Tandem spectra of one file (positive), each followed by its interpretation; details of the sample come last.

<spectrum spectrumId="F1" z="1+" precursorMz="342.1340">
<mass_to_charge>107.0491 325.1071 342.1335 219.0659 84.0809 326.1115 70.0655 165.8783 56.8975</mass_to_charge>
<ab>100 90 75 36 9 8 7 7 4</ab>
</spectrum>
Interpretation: The ion is C19H20NO5+. Confidence 0.93. tR 3.2 min.
Annotated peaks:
  70.0655 = C4H8N+
  84.0809 = C5H10N+
  107.0491 = C7H7O+
  219.0659 = C12H11O4+
  325.1071 = C19H17O5+ (loss of NH3)
  342.1335 = precursor

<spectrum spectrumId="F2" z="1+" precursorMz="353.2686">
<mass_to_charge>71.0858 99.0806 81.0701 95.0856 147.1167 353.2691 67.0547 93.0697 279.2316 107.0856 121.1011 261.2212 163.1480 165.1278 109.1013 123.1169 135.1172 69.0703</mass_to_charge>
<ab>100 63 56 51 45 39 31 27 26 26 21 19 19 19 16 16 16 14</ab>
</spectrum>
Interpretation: The ion is C21H37O4+. Confidence 1.00. tR 6.3 min.
Annotated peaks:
  67.0547 = C5H7+
  69.0703 = C5H9+
  71.0858 = C5H11+
  81.0701 = C6H9+
  93.0697 = C7H9+
  95.0856 = C7H11+
  99.0806 = C6H11O+
  107.0856 = C8H11+
  109.1013 = C8H13+
  121.1011 = C9H13+
  123.1169 = C9H15+
  135.1172 = C10H15+
  147.1167 = C11H15+
  163.1480 = C12H19+
  165.1278 = C11H17O+
  261.2212 = C18H29O+ (loss of C3H8O3)
  279.2316 = C18H31O2+ (loss of C3H6O2)
  353.2691 = precursor

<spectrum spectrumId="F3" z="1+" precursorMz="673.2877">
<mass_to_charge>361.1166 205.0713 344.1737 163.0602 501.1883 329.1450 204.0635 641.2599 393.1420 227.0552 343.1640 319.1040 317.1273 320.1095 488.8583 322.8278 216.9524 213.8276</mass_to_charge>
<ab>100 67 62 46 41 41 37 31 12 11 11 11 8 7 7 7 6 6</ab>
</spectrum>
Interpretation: Unknown. tR 3.4 min.

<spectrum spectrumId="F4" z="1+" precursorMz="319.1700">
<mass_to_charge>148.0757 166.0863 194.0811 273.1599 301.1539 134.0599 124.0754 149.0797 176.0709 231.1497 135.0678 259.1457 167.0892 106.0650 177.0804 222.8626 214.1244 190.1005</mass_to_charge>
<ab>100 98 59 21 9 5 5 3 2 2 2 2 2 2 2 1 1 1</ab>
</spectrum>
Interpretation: Unknown. tR 3.5 min.

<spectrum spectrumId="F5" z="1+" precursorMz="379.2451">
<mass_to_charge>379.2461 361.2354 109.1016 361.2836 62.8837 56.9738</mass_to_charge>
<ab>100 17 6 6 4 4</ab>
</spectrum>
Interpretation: The ion is C20H36NaO5+. Confidence 0.93. tR 4.2 min.
Annotated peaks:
  109.1016 = C8H13+
  361.2354 = C20H34NaO4+ (loss of H2O)
  379.2461 = precursor

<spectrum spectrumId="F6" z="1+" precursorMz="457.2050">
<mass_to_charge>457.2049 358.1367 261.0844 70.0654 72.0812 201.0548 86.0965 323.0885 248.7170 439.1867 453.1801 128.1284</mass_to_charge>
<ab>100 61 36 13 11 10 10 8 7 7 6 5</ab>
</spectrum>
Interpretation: Likely formula C21H30N4O6 ([M+Na]+, ion C21H30N4NaO6+). Likely class: Polypeptides. Confidence 0.97. tR 2.4 min.
Annotated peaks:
  70.0654 = C4H8N+
  72.0812 = C4H10N+
  86.0965 = C5H12N+
  201.0548 = C12H9O3+
  261.0844 = C11H14N2NaO4+
  323.0885 = C17H16NaO5+
  358.1367 = C16H21N3NaO5+ (loss of C5H9NO)
  457.2049 = precursor

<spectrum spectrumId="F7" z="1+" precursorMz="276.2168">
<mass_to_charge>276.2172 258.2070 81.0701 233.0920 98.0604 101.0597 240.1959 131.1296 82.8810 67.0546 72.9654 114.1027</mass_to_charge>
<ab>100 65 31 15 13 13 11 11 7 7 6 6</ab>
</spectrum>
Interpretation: The ion is C14H30NO4+. Confidence 0.99. tR 2.7 min.
Annotated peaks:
  67.0546 = C5H7+
  81.0701 = C6H9+
  98.0604 = C5H8NO+
  101.0597 = C5H9O2+
  240.1959 = C14H26NO2+ (loss of 2 H2O)
  258.2070 = C14H28NO3+ (loss of H2O)
  276.2172 = precursor

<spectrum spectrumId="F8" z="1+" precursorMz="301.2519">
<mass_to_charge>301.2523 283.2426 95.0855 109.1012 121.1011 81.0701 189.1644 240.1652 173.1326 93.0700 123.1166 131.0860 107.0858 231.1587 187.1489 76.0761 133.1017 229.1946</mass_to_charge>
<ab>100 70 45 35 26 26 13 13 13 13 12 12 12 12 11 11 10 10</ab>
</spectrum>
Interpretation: The ion is C21H33O+. Likely class: Steroids and steroid derivatives. Confidence 1.00. tR 7.1 min.
Annotated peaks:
  81.0701 = C6H9+
  93.0700 = C7H9+
  95.0855 = C7H11+
  107.0858 = C8H11+
  109.1012 = C8H13+
  121.1011 = C9H13+
  123.1166 = C9H15+
  131.0860 = C10H11+
  133.1017 = C10H13+
  173.1326 = C13H17+
  187.1489 = C14H19+
  189.1644 = C14H21+
  229.1946 = C17H25+ (loss of C4H8O)
  283.2426 = C21H31+ (loss of H2O)
  301.2523 = precursor

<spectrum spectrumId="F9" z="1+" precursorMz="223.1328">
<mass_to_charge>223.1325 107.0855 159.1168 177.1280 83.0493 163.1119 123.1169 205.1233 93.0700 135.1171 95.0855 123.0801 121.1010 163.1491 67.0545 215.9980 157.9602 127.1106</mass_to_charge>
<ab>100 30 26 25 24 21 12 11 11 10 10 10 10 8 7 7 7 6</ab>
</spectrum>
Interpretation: The ion is C13H19O3+. Confidence 1.00. tR 2.4 min.
Annotated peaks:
  67.0545 = C5H7+
  83.0493 = C5H7O+
  93.0700 = C7H9+
  95.0855 = C7H11+
  107.0855 = C8H11+
  121.1010 = C9H13+
  123.0801 = C8H11O+
  123.1169 = C9H15+
  135.1171 = C10H15+ (loss of C3H4O3)
  159.1168 = C12H15+ (loss of CH2O2 + H2O)
  163.1119 = C11H15O+ (loss of C2H4O2)
  177.1280 = C12H17O+ (loss of CH2O2)
  205.1233 = C13H17O2+ (loss of H2O)
  223.1325 = precursor

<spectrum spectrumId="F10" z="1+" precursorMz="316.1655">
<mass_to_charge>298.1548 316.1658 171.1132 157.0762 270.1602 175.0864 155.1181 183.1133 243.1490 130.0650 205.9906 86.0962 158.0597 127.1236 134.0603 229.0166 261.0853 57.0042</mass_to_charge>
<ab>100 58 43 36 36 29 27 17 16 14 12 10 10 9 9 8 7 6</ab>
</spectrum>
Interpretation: [M+H]+ of C17H21N3O3; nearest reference CC(C)CC1NC(=O)C2CC3(O)c4ccccc4NC3N2C1=O, or a close isomer. (Indoles and derivatives). tR 3.4 min.
Annotated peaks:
  86.0962 = C5H12N+
  127.1236 = C7H15N2+
  130.0650 = C9H8N+
  134.0603 = C8H8NO+
  155.1181 = C8H15N2O+
  157.0762 = C10H9N2+
  158.0597 = C10H8NO+
  171.1132 = C8H15N2O2+
  175.0864 = C10H11N2O+
  183.1133 = C9H15N2O2+
  243.1490 = C15H19N2O+ (loss of C2H3NO2)
  270.1602 = C16H20N3O+ (loss of CH2O2)
  298.1548 = C17H20N3O2+ (loss of H2O)
  316.1658 = precursor

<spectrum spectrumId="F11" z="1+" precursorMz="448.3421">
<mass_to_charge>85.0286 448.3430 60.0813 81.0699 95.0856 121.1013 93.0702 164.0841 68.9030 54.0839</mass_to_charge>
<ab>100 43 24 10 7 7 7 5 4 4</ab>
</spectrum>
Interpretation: The ion is C27H46NO4+. Confidence 1.00. tR 6.4 min.
Annotated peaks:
  60.0813 = C3H10N+
  81.0699 = C6H9+
  85.0286 = C4H5O2+
  93.0702 = C7H9+
  95.0856 = C7H11+
  121.1013 = C9H13+
  448.3430 = precursor

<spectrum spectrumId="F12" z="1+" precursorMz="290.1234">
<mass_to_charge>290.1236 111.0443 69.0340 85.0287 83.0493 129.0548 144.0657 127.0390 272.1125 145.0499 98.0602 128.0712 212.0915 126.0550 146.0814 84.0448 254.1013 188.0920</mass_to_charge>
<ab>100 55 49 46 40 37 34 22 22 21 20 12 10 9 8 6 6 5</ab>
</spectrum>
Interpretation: The ion is C12H20NO7+. Confidence 0.99. tR 2.6 min.
Annotated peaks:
  69.0340 = C4H5O+
  83.0493 = C5H7O+
  84.0448 = C4H6NO+
  85.0287 = C4H5O2+
  98.0602 = C5H8NO+
  111.0443 = C6H7O2+
  126.0550 = C6H8NO2+
  127.0390 = C6H7O3+
  128.0712 = C6H10NO2+
  129.0548 = C6H9O3+
  144.0657 = C6H10NO3+
  145.0499 = C6H9O4+
  146.0814 = C6H12NO3+
  188.0920 = C8H14NO4+
  212.0915 = C10H14NO4+ (loss of C2H6O3)
  254.1013 = C12H16NO5+ (loss of 2 H2O)
  272.1125 = C12H18NO6+ (loss of H2O)
  290.1236 = precursor

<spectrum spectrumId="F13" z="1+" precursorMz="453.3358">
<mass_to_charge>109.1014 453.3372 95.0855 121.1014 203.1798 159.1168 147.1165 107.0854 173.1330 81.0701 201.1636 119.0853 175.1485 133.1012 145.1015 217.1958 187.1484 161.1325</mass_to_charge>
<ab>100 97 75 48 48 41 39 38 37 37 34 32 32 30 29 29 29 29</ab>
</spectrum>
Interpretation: The ion is C30H45O3+. Confidence 1.00. tR 5.3 min.
Annotated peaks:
  81.0701 = C6H9+
  95.0855 = C7H11+
  107.0854 = C8H11+
  109.1014 = C8H13+
  119.0853 = C9H11+
  121.1014 = C9H13+
  133.1012 = C10H13+
  145.1015 = C11H13+
  147.1165 = C11H15+
  159.1168 = C12H15+
  161.1325 = C12H17+
  173.1330 = C13H17+
  175.1485 = C13H19+
  187.1484 = C14H19+
  201.1636 = C15H21+
  203.1798 = C15H23+
  217.1958 = C16H25+
  453.3372 = precursor

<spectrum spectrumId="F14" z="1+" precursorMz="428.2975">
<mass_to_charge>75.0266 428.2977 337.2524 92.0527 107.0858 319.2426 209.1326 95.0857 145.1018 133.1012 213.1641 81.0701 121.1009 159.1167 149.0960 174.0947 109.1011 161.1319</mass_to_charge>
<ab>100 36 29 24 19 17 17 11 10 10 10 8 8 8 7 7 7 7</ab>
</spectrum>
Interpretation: Best ion formula, uncertain: C27H42NOS+. Confidence 0.51. tR 5.1 min.
Annotated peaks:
  75.0266 = C3H7S+
  81.0701 = C6H9+
  92.0527 = C3H10NS+
  95.0857 = C7H11+
  107.0858 = C8H11+
  109.1011 = C8H13+
  121.1009 = C9H13+
  133.1012 = C10H13+
  145.1018 = C11H13+
  149.0960 = C10H13O+
  159.1167 = C12H15+
  161.1319 = C12H17+
  174.0947 = C8H16NOS+
  209.1326 = C16H17+
  213.1641 = C16H21+
  319.2426 = C24H31+
  337.2524 = C24H33O+ (loss of C3H9NS)
  428.2977 = precursor

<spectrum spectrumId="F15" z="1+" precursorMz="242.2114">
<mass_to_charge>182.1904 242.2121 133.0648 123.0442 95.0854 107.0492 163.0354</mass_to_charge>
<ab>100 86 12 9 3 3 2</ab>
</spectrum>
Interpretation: Likely formula C14H27NO2 ([M+H]+, ion C14H28NO2+). Confidence 0.92. tR 4.3 min.
Annotated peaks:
  182.1904 = C12H24N+ (loss of C2H4O2)
  242.2121 = precursor

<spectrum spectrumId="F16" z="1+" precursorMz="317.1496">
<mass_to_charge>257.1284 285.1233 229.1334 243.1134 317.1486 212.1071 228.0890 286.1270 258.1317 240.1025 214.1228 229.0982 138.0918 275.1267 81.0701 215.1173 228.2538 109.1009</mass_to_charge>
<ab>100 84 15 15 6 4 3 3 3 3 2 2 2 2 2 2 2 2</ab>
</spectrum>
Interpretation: Likely formula C17H20N2O4 ([M+H]+, ion C17H21N2O4+). Confidence 0.83. tR 4.1 min.
Annotated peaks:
  229.1334 = C14H17N2O+ (loss of C3H4O3)
  243.1134 = C14H15N2O2+ (loss of C3H6O2)
  257.1284 = C15H17N2O2+ (loss of C2H4O2)
  285.1233 = C16H17N2O3+ (loss of CH4O)
  317.1486 = precursor

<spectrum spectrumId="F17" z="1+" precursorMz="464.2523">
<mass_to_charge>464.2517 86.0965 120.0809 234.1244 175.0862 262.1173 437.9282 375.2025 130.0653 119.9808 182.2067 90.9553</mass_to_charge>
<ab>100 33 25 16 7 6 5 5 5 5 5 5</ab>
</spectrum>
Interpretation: Likely formula C25H35N3O4 ([M+Na]+, ion C25H35N3NaO4+). Likely class: Phenols. This ion alone may not settle the call. Confidence 0.91. tR 2.8 min.
Annotated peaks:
  86.0965 = C5H12N+
  120.0809 = C8H10N+
  130.0653 = C9H8N+
  175.0862 = C10H11N2O+
  464.2517 = precursor

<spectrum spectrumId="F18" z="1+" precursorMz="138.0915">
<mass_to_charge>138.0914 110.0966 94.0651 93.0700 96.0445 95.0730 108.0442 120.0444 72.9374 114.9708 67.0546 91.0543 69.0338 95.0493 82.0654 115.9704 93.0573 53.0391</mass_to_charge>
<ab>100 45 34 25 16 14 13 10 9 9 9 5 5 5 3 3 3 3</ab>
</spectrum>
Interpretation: The ion is C8H12NO+. Confidence 1.00. tR 0.7 min.
Annotated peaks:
  53.0391 = C4H5+ (loss of C4H7NO)
  67.0546 = C5H7+ (loss of C3H5NO)
  69.0338 = C4H5O+ (loss of C4H7N)
  82.0654 = C5H8N+ (loss of C3H4O)
  91.0543 = C7H7+ (loss of CH5NO)
  93.0700 = C7H9+ (loss of CH3NO)
  94.0651 = C6H8N+ (loss of C2H4O)
  95.0493 = C6H7O+ (loss of C2H5N)
  96.0445 = C5H6NO+ (loss of C3H6)
  108.0442 = C6H6NO+ (loss of C2H6)
  110.0966 = C7H12N+ (loss of CO)
  138.0914 = precursor

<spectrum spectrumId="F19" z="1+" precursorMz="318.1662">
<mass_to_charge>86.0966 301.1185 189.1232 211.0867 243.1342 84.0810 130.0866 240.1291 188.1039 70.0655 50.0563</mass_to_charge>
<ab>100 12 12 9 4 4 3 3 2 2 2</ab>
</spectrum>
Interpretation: Likely formula C13H23N3O6 ([M+H]+, ion C13H24N3O6+). Confidence 0.94. tR 0.6 min.
Possible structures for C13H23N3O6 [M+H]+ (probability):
  gamma-Glu-Leu-Gly, CC(C)CC(NC(=O)CCC(N)C(=O)O)C(=O)NCC(=O)O (0.17)
  none of these (0.83)
Annotated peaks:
  86.0966 = C5H12N+
  189.1232 = C8H17N2O3+
  243.1342 = C11H19N2O4+ (loss of C2H5NO2)

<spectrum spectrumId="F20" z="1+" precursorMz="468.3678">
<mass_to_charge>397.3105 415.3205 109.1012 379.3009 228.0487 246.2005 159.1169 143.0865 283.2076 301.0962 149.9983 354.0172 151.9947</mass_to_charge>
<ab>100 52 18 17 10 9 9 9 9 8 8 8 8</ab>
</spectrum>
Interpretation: Likely formula C27H46O5 ([M+NH4]+, ion C27H50NO5+). Likely class: Steroids and steroid derivatives. Confidence 0.91. tR 4.3 min.
Annotated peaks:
  109.1012 = C8H13+
  143.0865 = C11H11+
  159.1169 = C12H15+
  379.3009 = C27H39O+ (loss of H11NO4)
  397.3105 = C27H41O2+ (loss of H9NO3)
  415.3205 = C27H43O3+ (loss of 2 H2O + NH3)

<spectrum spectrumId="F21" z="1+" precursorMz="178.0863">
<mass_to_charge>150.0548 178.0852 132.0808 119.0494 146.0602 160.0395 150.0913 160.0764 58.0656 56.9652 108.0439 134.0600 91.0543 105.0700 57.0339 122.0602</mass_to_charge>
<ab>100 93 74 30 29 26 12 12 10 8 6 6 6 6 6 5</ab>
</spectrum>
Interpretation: Likely formula C10H11NO2 ([M+H]+, ion C10H12NO2+). Confidence 0.70. tR 0.5 min.
Possible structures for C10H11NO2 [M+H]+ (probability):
  2-(1H-indol-3-yl)ethane-1,1-diol, OC(O)Cc1c[nH]c2ccccc12 (0.06)
  3-(methoxymethyl)-1H-indol-5-ol, COCc1c[nH]c2ccc(O)cc12 (0.04)
  none of these (0.90)
Annotated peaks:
  57.0339 = C3H5O+
  58.0656 = C3H8N+
  91.0543 = C7H7+ (loss of C3H5NO2)
  105.0700 = C8H9+ (loss of C2H3NO2)
  108.0439 = C6H6NO+ (loss of C4H6O)
  119.0494 = C8H7O+ (loss of C2H5NO)
  122.0602 = C7H8NO+ (loss of C3H4O)
  132.0808 = C9H10N+ (loss of CH2O2)
  134.0600 = C8H8NO+ (loss of C2H4O)
  146.0602 = C9H8NO+ (loss of CH4O)
  150.0548 = C8H8NO2+ (loss of C2H4)
  150.0913 = C9H12NO+ (loss of CO)
  160.0764 = C10H10NO+ (loss of H2O)
  178.0852 = precursor

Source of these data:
Species: Mus musculus
Instrument: Q Exactive
Preparation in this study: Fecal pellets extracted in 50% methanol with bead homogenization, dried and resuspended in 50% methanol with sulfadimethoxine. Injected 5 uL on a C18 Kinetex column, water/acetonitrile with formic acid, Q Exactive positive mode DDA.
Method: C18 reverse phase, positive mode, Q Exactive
Social defeat: SD
Latitude and longitude as deposited: 40.10 N, 107.25 W
Material: feces
Treatment: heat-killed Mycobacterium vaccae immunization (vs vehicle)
Time: day 62
Setting: chronic disruption of rhythms
Strain: C57BL/6N
Project: ONR Primary - Stool
Tags: GNPS, stool, sleep, metabolomics
MassIVE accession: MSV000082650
